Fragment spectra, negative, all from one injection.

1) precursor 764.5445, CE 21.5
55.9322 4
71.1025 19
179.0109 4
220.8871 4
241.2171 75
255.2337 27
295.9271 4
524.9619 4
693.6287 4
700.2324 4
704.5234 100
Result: Level 3: PC 15:0_16:0 | C39H78NO8P | [M+HCOO]-. Observed at 13.0 min.
Fragment ions: 179.0109: C5H8O5P-; 241.2171: C15H29O2-; 255.2337: C16H31O2-; 704.5234: C38H75NO8P- (loss of C2H4O2)

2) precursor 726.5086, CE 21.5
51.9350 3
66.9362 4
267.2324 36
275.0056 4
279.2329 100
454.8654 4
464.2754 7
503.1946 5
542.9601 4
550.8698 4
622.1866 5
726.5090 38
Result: Likely formula C40H74NO8P ([M-H]-, ion C40H73NO8P-). Class: Glycerophospholipids. (p = 0.97). Observed at 12.6 min.
Fragment ions: 267.2324: C17H31O2-; 279.2329: C18H31O2-; 726.5090: C40H73NO8P- (precursor)

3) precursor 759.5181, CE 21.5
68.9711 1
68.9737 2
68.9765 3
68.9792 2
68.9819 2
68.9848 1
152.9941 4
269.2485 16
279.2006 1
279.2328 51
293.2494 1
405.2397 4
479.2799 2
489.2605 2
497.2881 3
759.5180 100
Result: Likely formula C41H77O10P ([M-H]-, ion C41H76O10P-). Class: Glycerophospholipids. (p = 0.99). Observed at 13.0 min.
Fragment ions: 269.2485: C17H33O2-; 279.2328: C18H31O2-; 405.2397: C20H38O6P-; 497.2881: C23H46O9P-; 759.5180: C41H76O10P- (precursor)

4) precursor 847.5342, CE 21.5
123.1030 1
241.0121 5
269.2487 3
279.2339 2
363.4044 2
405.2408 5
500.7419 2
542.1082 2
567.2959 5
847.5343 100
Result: Lipid: PI 17:0_18:2 (C44H81O13P, [M-H]-). Chain lengths come from the fragments; sn-positions and double-bond positions are open. Observed at 12.7 min.
Fragment ions: 241.0121: C6H10O8P-; 269.2487: C17H33O2-; 405.2408: C20H38O6P-; 847.5343: C44H80O13P- (precursor)

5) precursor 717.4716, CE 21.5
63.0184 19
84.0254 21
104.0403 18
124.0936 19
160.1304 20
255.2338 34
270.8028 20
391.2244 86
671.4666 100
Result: Ion formula C38H70O10P-; adduct and structure open. Class: Glycerophospholipids. (p = 0.97). Observed at 13.2 min.
Fragment ions: 391.2244: C19H36O6P-; 671.4666: C37H68O8P- (loss of CH2O2)

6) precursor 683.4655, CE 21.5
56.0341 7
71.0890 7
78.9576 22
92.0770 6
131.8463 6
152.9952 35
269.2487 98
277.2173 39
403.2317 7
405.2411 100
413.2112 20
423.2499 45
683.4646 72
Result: PA 17:0_18:3, C38H69O8P, [M-H]-; phosphatidic acid by its class-specific fragments. Observed at 12.6 min.
Fragment ions: 152.9952: C3H6O5P-; 269.2487: C17H33O2-; 277.2173: C18H29O2-; 405.2411: C20H38O6P-; 683.4646: C38H68O8P- (precursor)

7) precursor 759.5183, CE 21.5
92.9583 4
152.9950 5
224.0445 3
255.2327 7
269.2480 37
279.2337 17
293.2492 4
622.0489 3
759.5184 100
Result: PG 17:0_18:2, C41H77O10P, [M-H]-; phosphatidylglycerol (or its isomer BMP) by its class-specific fragments. Observed at 12.7 min.
Fragment ions: 152.9950: C3H6O5P-; 255.2327: C16H31O2-; 269.2480: C17H33O2-; 293.2492: C19H33O2-; 759.5184: C41H76O10P- (precursor)

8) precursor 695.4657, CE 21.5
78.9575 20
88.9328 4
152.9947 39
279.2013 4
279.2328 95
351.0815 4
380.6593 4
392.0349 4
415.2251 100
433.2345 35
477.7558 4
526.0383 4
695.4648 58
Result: Lipid: PA 18:2_18:2 (C39H69O8P, [M-H]-). Observed at 12.8 min.
Fragment ions: 152.9947: C3H6O5P-; 279.2328: C18H31O2-; 415.2251: C21H36O6P-; 433.2345: C21H38O7P-; 695.4648: C39H68O8P- (precursor)

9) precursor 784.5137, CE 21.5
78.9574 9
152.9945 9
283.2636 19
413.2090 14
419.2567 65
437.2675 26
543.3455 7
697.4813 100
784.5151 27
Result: Ion formula C42H75NO10P-; adduct and structure open. Class: Glycerophospholipids. (p = 1.00). Observed at 12.6 min.
Fragment ions: 283.2636: C18H35O2-; 413.2090: C21H34O6P-; 419.2567: C21H40O6P-; 437.2675: C21H42O7P-; 543.3455: C29H52O7P-; 697.4813: C39H70O8P- (loss of C3H5NO2); 784.5151: C42H75NO10P- (precursor)

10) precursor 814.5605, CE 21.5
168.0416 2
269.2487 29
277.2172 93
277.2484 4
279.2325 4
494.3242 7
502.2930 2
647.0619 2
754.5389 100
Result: PC 17:0_18:3, C43H80NO8P, [M+HCOO]-; phosphatidylcholine by its class-specific fragments. Observed at 12.7 min.
Fragment ions: 269.2487: C17H33O2-; 277.2172: C18H29O2-; 494.3242: C24H49NO7P-; 754.5389: C42H77NO8P- (loss of C2H4O2)

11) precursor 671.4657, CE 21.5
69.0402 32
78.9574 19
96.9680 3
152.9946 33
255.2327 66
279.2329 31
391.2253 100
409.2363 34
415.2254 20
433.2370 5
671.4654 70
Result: phosphatidic acid; PA 16:0_18:2; C37H69O8P; [M-H]-. Observed at 13.4 min.
Fragment ions: 255.2327: C16H31O2-; 279.2329: C18H31O2-; 391.2253: C19H36O6P-; 409.2363: C19H38O7P-; 415.2254: C21H36O6P-; 671.4654: C37H68O8P- (precursor)

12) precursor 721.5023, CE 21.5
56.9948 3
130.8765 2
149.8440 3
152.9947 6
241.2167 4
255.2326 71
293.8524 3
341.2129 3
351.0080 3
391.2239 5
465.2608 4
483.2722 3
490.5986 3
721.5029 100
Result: Level 3: PG 16:0_16:0 | C38H75O10P | [M-H]-. Observed at 13.3 min.
Fragment ions: 152.9947: C3H6O5P-; 241.2167: C15H29O2-; 255.2326: C16H31O2-; 465.2608: C22H42O8P-; 483.2722: C22H44O9P-; 721.5029: C38H74O10P- (precursor)

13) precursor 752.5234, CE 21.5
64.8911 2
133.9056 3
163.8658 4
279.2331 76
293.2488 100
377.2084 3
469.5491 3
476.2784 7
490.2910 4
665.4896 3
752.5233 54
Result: Likely formula C42H76NO8P ([M-H]-, ion C42H75NO8P-). Class: Glycerophospholipids. (p = 1.00). Observed at 12.7 min.
Fragment ions: 279.2331: C18H31O2-; 293.2488: C19H33O2-; 476.2784: C23H43NO7P-; 752.5233: C42H75NO8P- (precursor)

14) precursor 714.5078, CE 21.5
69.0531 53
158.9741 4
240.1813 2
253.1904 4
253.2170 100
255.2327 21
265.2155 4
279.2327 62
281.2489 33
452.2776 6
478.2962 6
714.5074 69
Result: Ion formula C39H73NO8P-; adduct and structure open. Class: Glycerophospholipids. (p = 1.00). Observed at 13.2 min.
Fragment ions: 253.2170: C16H29O2-; 255.2327: C16H31O2-; 279.2327: C18H31O2-; 281.2489: C18H33O2-; 452.2776: C21H43NO7P-; 714.5074: C39H73NO8P- (precursor)

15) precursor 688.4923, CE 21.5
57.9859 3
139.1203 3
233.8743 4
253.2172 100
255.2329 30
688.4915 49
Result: Lipid PE 32:1 (C37H72NO8P, [M-H]-); chains and positions are not fixed. (p = 0.96). Observed at 12.9 min.
Fragment ions: 253.2172: C16H29O2-; 255.2329: C16H31O2-; 688.4915: C37H71NO8P- (precursor)

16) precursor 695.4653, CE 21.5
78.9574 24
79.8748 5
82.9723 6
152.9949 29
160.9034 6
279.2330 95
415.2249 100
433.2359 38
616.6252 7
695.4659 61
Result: Head-group and chain ions give phosphatidic acid: PA 18:2_18:2, C39H69O8P, [M-H]-. Observed at 13.3 min.
Fragment ions: 152.9949: C3H6O5P-; 279.2330: C18H31O2-; 415.2249: C21H36O6P-; 433.2359: C21H38O7P-; 695.4659: C39H68O8P- (precursor)

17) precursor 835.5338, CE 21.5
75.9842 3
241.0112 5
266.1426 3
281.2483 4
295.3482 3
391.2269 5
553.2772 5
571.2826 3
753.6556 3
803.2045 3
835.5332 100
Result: Likely formula C43H81O13P ([M-H]-, ion C43H80O13P-). Class: Glycerophospholipids. (p = 0.95). Observed at 13.0 min.
Fragment ions: 241.0112: C6H10O8P-; 281.2483: C18H33O2-; 391.2269: C26H31O3-; 553.2772: C25H46O11P-; 835.5332: C43H80O13P- (precursor)

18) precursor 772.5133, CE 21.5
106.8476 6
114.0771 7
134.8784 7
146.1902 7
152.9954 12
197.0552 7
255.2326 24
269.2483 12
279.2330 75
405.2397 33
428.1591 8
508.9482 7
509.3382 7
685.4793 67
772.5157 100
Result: PS 17:0_18:2, C41H76NO10P, [M-H]-; phosphatidylserine by its class-specific fragments. Observed at 12.8 min.
Fragment ions: 152.9954: C3H6O5P-; 255.2326: C16H31O2-; 269.2483: C17H33O2-; 279.2330: C18H31O2-; 405.2397: C20H38O6P-; 428.1591: C20H29O8P-•; 509.3382: C29H50O5P-; 685.4793: C38H70O8P- (loss of C3H5NO2); 772.5157: C41H75NO10P- (precursor)

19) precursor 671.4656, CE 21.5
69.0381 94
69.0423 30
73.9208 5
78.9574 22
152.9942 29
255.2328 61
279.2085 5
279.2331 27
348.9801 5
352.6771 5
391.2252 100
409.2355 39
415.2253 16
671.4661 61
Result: Lipid: PA 16:0_18:2 (C37H69O8P, [M-H]-). Observed at 13.0 min.
Fragment ions: 255.2328: C16H31O2-; 279.2085: C14H32O3P-; 279.2331: C18H31O2-; 391.2252: C19H36O6P-; 409.2355: C19H38O7P-; 415.2253: C21H36O6P-; 671.4661: C37H68O8P- (precursor)

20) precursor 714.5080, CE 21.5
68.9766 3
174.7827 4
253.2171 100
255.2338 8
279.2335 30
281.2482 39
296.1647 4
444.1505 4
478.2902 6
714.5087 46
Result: Likely formula C39H74NO8P ([M-H]-, ion C39H73NO8P-). (p = 1.00). Observed at 13.0 min.
Fragment ions: 253.2171: C16H29O2-; 279.2335: C18H31O2-; 281.2482: C18H33O2-; 714.5087: C39H73NO8P- (precursor)

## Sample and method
Organism or sample type: Solanum lycopersicum
Instrument: Thermo Q Exactive Plus Orbitrap
Sample metadata: extract: isopropanol/chloroform/methanol lipid extraction; treatment: control (no waterlogging); strain: Moneymaker; method: C30 reversed phase, negative mode; material: roots; chromatography: Reversed phase; Thermo Accucore C30 (150 x 2.1mm,2.6um)
Study: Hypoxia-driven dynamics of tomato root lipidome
